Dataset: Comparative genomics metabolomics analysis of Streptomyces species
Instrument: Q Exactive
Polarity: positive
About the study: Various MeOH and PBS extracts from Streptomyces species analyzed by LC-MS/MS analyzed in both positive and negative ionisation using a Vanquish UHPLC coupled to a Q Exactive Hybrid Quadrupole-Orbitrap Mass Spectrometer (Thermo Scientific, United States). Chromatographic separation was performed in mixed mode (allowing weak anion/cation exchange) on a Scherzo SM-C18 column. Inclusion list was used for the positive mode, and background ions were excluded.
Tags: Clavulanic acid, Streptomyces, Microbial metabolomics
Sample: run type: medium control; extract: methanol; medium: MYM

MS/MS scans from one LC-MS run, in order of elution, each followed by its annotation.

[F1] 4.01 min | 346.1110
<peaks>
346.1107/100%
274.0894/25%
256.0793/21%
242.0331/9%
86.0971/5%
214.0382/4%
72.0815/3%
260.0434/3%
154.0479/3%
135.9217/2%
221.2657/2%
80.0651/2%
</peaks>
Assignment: Likely formula C12H21NO9 ([M+Na]+, ion C12H21NNaO9+). Likely class: Organooxygen compounds. (p = 0.97).
Assigned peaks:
- m/z 72.0815 C4H10N+
- m/z 86.0971 C5H12N+
- m/z 154.0479 C5H9NNaO3+
- m/z 256.0793 C9H15NNaO6+ loss of C3H6O3
- m/z 274.0894 C9H17NNaO7+ loss of C3H4O2
- m/z 346.1107 C12H21NNaO9+ precursor

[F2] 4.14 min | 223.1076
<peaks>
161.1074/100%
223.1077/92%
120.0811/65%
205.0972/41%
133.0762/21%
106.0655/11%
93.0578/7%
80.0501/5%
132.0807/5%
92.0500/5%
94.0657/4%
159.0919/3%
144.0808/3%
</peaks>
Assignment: Likely formula C11H14N2O3 ([M+H]+, ion C11H15N2O3+). (p = 0.97).
Assigned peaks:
- m/z 80.0501 C5H6N+
- m/z 92.0500 C6H6N+
- m/z 106.0655 C7H8N+
- m/z 120.0811 C8H10N+
- m/z 132.0807 C9H10N+ loss of C2H5NO3
- m/z 133.0762 C8H9N2+ loss of C3H6O3
- m/z 161.1074 C10H13N2+ loss of CH2O3
- m/z 205.0972 C11H13N2O2+ loss of H2O
- m/z 223.1077 C11H15N2O3+ precursor

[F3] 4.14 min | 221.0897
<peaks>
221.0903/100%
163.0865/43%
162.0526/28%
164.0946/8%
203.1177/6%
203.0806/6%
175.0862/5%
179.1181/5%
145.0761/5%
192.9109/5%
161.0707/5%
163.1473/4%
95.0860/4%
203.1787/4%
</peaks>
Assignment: Ion formula C9H14N2NaO3+; adduct and structure open. Another ion of the same compound would help confirm this. (p = 0.97).
Assigned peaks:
- m/z 95.0860 C7H11+
- m/z 145.0761 C9H9N2+ loss of H5NaO3
- m/z 161.0707 C9H9N2O+ loss of H5NaO2
- m/z 162.0526 C7H9NNaO2+ loss of C2H5NO
- m/z 163.0865 C9H11N2O+ loss of H3NaO2
- m/z 164.0946 C9H12N2O+•
- m/z 221.0903 C9H14N2NaO3+ precursor
